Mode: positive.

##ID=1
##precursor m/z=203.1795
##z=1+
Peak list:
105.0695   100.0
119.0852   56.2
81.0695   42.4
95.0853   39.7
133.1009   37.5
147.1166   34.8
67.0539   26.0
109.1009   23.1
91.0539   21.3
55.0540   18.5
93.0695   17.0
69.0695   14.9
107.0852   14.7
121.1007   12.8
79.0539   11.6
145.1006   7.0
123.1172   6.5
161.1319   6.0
Ion formula C15H23+; adduct and structure open. Retention 7.3 min.
Annotated peaks: m/z 161.1319 C12H17+; m/z 147.1166 C11H15+; m/z 145.1006 C11H13+; m/z 133.1009 C10H13+; m/z 123.1172 C9H15+; m/z 121.1007 C9H13+; m/z 119.0852 C9H11+; m/z 109.1009 C8H13+; m/z 107.0852 C8H11+; m/z 105.0695 C8H9+; m/z 95.0853 C7H11+; m/z 93.0695 C7H9+; m/z 91.0539 C7H7+; m/z 81.0695 C6H9+; m/z 79.0539 C6H7+; m/z 69.0695 C5H9+; m/z 67.0539 C5H7+; m/z 55.0540 C4H7+

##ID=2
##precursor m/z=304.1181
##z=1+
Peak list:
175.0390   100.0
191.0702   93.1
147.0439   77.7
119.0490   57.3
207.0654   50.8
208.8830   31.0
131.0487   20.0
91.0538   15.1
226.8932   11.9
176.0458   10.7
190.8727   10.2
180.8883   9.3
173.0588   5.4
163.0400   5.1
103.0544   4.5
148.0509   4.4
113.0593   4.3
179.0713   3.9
Ion formula C16H18NO5+; adduct and structure open. Retention 6.8 min.
Annotated peaks: m/z 207.0654 C11H11O4+; m/z 191.0702 C11H11O3+; m/z 176.0458 C10H8O3+•; m/z 175.0390 C10H7O3+; m/z 173.0588 C11H9O2+; m/z 147.0439 C9H7O2+; m/z 131.0487 C9H7O+; m/z 119.0490 C8H7O+; m/z 113.0593 C6H9O2+; m/z 103.0544 C8H7+; m/z 91.0538 C7H7+

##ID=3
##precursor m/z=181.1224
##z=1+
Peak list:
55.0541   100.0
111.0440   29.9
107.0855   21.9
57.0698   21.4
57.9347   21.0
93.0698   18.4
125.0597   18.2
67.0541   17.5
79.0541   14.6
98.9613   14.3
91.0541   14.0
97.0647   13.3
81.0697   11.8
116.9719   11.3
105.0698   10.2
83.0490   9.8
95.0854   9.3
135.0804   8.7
Ion C11H17O2+, likely [M+H]+ of C11H16O2; structure open. Retention 8.5 min.
Ranked candidates for C11H16O2 [M+H]+: CC=CC(C)C1(C)CC=C(O)C1=O 0.07; Dihydroactinidiolide, CC1(C)CCCC2(C)OC(=O)C=C12 0.06; other 0.87
Annotated peaks: m/z 135.0804 C9H11O+; m/z 125.0597 C7H9O2+; m/z 111.0440 C6H7O2+; m/z 107.0855 C8H11+; m/z 105.0698 C8H9+; m/z 97.0647 C6H9O+; m/z 95.0854 C7H11+; m/z 93.0698 C7H9+; m/z 91.0541 C7H7+; m/z 83.0490 C5H7O+; m/z 81.0697 C6H9+; m/z 79.0541 C6H7+; m/z 67.0541 C5H7+; m/z 57.0698 C4H9+; m/z 55.0541 C4H7+

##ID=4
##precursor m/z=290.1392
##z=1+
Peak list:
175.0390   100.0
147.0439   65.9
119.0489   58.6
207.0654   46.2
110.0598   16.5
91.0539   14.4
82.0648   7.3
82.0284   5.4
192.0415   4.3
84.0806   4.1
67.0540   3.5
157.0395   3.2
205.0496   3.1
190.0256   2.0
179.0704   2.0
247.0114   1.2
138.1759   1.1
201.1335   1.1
Ion C16H20NO4+, likely [M+H]+ of C16H19NO4; structure open. Retention 7.1 min.
Ranked candidates for C16H19NO4 [M+H]+: COc1cc(C=CC(=O)N2C=CCCC2)cc(OC)c1O (in silico) 0.16; other 0.84
Annotated peaks: m/z 207.0654 C11H11O4+; m/z 175.0390 C10H7O3+; m/z 147.0439 C9H7O2+; m/z 119.0489 C8H7O+; m/z 110.0598 C6H8NO+; m/z 91.0539 C7H7+; m/z 84.0806 C5H10N+; m/z 82.0648 C5H8N+; m/z 82.0284 C4H4NO+

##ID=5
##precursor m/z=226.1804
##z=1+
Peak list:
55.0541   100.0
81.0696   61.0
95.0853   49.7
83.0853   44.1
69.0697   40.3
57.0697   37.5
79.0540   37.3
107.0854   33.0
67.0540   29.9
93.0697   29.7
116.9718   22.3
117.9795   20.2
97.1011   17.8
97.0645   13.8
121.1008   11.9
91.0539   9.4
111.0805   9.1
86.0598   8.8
Ion formula C13H24NO2+; adduct and structure open. Retention 7.5 min.
Annotated peaks: m/z 121.1008 C9H13+; m/z 111.0805 C7H11O+; m/z 107.0854 C8H11+; m/z 97.1011 C7H13+; m/z 97.0645 C6H9O+; m/z 95.0853 C7H11+; m/z 93.0697 C7H9+; m/z 91.0539 C7H7+; m/z 86.0598 C4H8NO+; m/z 83.0853 C6H11+; m/z 81.0696 C6H9+; m/z 79.0540 C6H7+; m/z 69.0697 C5H9+; m/z 67.0540 C5H7+; m/z 57.0697 C4H9+; m/z 55.0541 C4H7+

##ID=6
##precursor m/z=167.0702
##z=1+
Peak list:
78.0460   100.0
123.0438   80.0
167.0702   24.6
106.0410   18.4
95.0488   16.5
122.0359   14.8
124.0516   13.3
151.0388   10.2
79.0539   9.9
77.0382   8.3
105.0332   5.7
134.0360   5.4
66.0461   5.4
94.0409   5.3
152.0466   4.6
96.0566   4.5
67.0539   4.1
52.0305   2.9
Ion formula C9H11O3+; adduct and structure open. Possibly formed in the source. Retention 6.8 min.
Annotated peaks: m/z 167.0702 precursor; m/z 151.0388 C8H7O3+; m/z 124.0516 C7H8O2+•; m/z 123.0438 C7H7O2+; m/z 122.0359 C7H6O2+•; m/z 106.0410 C7H6O+•; m/z 105.0332 C7H5O+; m/z 95.0488 C6H7O+; m/z 79.0539 C6H7+; m/z 78.0460 C6H6+•; m/z 77.0382 C6H5+; m/z 67.0539 C5H7+

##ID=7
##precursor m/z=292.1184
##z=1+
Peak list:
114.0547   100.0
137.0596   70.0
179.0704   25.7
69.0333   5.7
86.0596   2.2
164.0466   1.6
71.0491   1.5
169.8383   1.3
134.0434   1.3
Ion C15H18NO5+, likely [M+H]+ of C15H17NO5; structure open. Class: Phenols. Retention 8.5 min.
Ranked candidates for C15H17NO5 [M+H]+: COc1cc(CCC(=O)N2CCC3OC3C2=O)ccc1O 0.19; COc1ccc(CCC(=O)N2CCC3OC3C2=O)cc1O (in silico) 0.04; other 0.77
Annotated peaks: m/z 179.0704 C10H11O3+; m/z 137.0596 C8H9O2+; m/z 114.0547 C5H8NO2+; m/z 69.0333 C4H5O+

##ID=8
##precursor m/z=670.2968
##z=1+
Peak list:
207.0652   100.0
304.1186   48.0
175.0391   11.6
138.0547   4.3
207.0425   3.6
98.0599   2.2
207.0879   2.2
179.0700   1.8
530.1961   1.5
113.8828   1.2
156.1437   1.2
No annotation. Retention 8.5 min.

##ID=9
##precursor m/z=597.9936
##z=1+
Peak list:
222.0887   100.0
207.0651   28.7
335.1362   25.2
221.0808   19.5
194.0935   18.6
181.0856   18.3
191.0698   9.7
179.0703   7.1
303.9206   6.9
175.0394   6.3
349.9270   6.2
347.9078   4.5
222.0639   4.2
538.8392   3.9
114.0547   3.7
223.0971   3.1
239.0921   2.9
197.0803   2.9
Unassigned. Retention 8.1 min.

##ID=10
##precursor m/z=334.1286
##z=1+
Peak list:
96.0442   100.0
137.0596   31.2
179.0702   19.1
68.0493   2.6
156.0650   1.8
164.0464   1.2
Ion formula C17H20NO6+; adduct and structure open. Retention 7.3 min.
Annotated peaks: m/z 179.0702 C10H11O3+; m/z 137.0596 C8H9O2+; m/z 96.0442 C5H6NO+

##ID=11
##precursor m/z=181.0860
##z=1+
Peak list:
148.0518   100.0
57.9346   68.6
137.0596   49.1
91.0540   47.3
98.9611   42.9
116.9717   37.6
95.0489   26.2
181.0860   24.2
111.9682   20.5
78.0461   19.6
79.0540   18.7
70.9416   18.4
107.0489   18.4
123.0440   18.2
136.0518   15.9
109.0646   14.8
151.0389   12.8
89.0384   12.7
Ion formula C10H13O3+; adduct and structure open. Possibly formed in the source. Retention 8.1 min.
Annotated peaks: m/z 181.0860 precursor; m/z 151.0389 C8H7O3+; m/z 148.0518 C9H8O2+•; m/z 137.0596 C8H9O2+; m/z 136.0518 C8H8O2+•; m/z 123.0440 C7H7O2+; m/z 109.0646 C7H9O+; m/z 107.0489 C7H7O+; m/z 95.0489 C6H7O+; m/z 91.0540 C7H7+; m/z 89.0384 C7H5+; m/z 79.0540 C6H7+; m/z 78.0461 C6H6+•

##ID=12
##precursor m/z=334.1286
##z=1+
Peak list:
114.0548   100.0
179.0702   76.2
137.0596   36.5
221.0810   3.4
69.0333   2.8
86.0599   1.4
Ion formula C17H20NO6+; adduct and structure open. Retention 8.5 min.
Annotated peaks: m/z 179.0702 C10H11O3+; m/z 137.0596 C8H9O2+; m/z 114.0548 C5H8NO2+

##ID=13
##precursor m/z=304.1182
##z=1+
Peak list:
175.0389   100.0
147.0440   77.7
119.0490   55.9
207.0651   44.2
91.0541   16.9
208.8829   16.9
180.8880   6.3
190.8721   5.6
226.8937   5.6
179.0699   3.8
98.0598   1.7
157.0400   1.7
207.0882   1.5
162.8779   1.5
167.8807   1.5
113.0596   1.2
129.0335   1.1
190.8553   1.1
Ion formula C16H18NO5+; adduct and structure open. Class: Cinnamic acids and derivatives. Co-elutes with scan 8, which gives this ion as a fragment: possibly formed in the source. Retention 8.6 min.
Annotated peaks: m/z 207.0651 C11H11O4+; m/z 175.0389 C10H7O3+; m/z 147.0440 C9H7O2+; m/z 119.0490 C8H7O+; m/z 91.0541 C7H7+

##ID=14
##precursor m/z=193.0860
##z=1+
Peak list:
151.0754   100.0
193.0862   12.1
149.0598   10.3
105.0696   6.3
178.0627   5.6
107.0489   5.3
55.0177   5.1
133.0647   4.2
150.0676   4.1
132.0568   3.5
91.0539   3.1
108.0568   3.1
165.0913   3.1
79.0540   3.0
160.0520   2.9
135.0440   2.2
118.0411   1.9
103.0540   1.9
Ion formula C11H13O3+; adduct and structure open. Retention 8.0 min.
Annotated peaks: m/z 193.0862 precursor; m/z 151.0754 C9H11O2+; m/z 149.0598 C9H9O2+; m/z 133.0647 C9H9O+; m/z 107.0489 C7H7O+; m/z 105.0696 C8H9+; m/z 55.0177 C3H3O+

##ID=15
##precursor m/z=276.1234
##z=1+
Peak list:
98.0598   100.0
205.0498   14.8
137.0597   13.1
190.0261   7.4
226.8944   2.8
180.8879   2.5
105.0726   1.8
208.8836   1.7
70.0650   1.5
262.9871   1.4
Ion C15H18NO4+, likely [M+H]+ of C15H17NO4; structure open. Retention 6.9 min.
Ranked candidates for C15H17NO4 [M+H]+: O=C1CCN(CCC(=O)c2ccc3c(c2)OCCO3)C1 0.17; COc1cc(C=CC(=O)N2CCCC2)cc2c1OCO2 0.05; COc1cc2c(cc1C=CC(=O)N1CCCC1)OCO2 0.03; other 0.75
Annotated peaks: m/z 205.0498 C11H9O4+; m/z 137.0597 C8H9O2+; m/z 98.0598 C5H8NO+

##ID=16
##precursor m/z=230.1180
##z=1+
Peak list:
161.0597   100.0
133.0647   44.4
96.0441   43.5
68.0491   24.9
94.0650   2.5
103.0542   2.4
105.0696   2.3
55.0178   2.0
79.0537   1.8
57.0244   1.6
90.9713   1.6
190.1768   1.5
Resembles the [M+H]+ spectrum of Piperlotine A (COc1ccc(C=CC(=O)N2CCCC2)cc1, m/z 232.1332); the precursor differs by -H2. That gives C14H15NO2 ([M+H]+). Most simply two fewer hydrogens (one more ring or double bond), position undetermined. The scaffold is a hypothesis. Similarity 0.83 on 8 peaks. Retention 8.0 min.
Annotated peaks: m/z 161.0597 C10H9O2+; m/z 133.0647 C9H9O+; m/z 105.0696 C8H9+; m/z 103.0542 C8H7+; m/z 96.0441 C5H6NO+; m/z 79.0537 C6H7+; m/z 68.0491 C4H6N+; m/z 55.0178 C3H3O+

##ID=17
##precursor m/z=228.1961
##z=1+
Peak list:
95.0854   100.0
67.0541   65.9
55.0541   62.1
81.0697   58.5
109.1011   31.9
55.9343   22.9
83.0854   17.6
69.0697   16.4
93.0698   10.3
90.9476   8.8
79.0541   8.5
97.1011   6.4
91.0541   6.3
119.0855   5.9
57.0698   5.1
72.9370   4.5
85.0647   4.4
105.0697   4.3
Ion formula C13H26NO2+; adduct and structure open. Retention 8.4 min.
Annotated peaks: m/z 119.0855 C9H11+; m/z 109.1011 C8H13+; m/z 105.0697 C8H9+; m/z 97.1011 C7H13+; m/z 95.0854 C7H11+; m/z 93.0698 C7H9+; m/z 91.0541 C7H7+; m/z 85.0647 C5H9O+; m/z 83.0854 C6H11+; m/z 81.0697 C6H9+; m/z 79.0541 C6H7+; m/z 69.0697 C5H9+; m/z 67.0541 C5H7+; m/z 57.0698 C4H9+; m/z 55.0541 C4H7+

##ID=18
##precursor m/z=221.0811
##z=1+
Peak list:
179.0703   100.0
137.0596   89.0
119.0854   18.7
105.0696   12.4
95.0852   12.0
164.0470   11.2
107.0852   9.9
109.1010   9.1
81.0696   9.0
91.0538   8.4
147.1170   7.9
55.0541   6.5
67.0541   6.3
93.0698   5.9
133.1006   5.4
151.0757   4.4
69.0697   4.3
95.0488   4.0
Ion formula C12H13O4+; adduct and structure open. Retention 8.5 min.
Annotated peaks: m/z 179.0703 C10H11O3+; m/z 164.0470 C9H8O3+•; m/z 151.0757 C9H11O2+; m/z 137.0596 C8H9O2+; m/z 133.1006 C10H13+; m/z 119.0854 C9H11+; m/z 107.0852 C8H11+; m/z 105.0696 C8H9+; m/z 95.0488 C6H7O+; m/z 93.0698 C7H9+; m/z 91.0538 C7H7+; m/z 81.0696 C6H9+; m/z 69.0697 C5H9+; m/z 67.0541 C5H7+; m/z 55.0541 C4H7+

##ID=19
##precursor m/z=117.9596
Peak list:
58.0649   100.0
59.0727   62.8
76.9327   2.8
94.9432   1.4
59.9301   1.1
Not annotated. Retention 7.1 min.

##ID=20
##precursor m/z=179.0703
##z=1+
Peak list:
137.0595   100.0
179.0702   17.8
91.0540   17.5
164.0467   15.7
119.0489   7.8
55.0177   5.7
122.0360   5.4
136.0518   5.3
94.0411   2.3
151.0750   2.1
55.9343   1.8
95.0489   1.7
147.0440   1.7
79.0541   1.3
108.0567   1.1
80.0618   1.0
Ion formula C10H11O3+; adduct and structure open. Retention 6.9 min.
Annotated peaks: m/z 179.0702 precursor; m/z 164.0467 C9H8O3+•; m/z 137.0595 C8H9O2+; m/z 119.0489 C8H7O+; m/z 91.0540 C7H7+; m/z 55.0177 C3H3O+

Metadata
Organism: Piper
Acquired on: Orbitrap ID-X
Preparation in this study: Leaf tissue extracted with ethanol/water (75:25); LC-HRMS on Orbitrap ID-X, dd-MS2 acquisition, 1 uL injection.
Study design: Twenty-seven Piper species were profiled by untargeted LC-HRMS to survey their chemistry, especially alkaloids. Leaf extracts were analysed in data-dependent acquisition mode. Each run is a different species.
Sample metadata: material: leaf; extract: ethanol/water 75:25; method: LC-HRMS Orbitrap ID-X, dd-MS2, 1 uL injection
Project: Piper Plants LC-HRMS Screening
Accession: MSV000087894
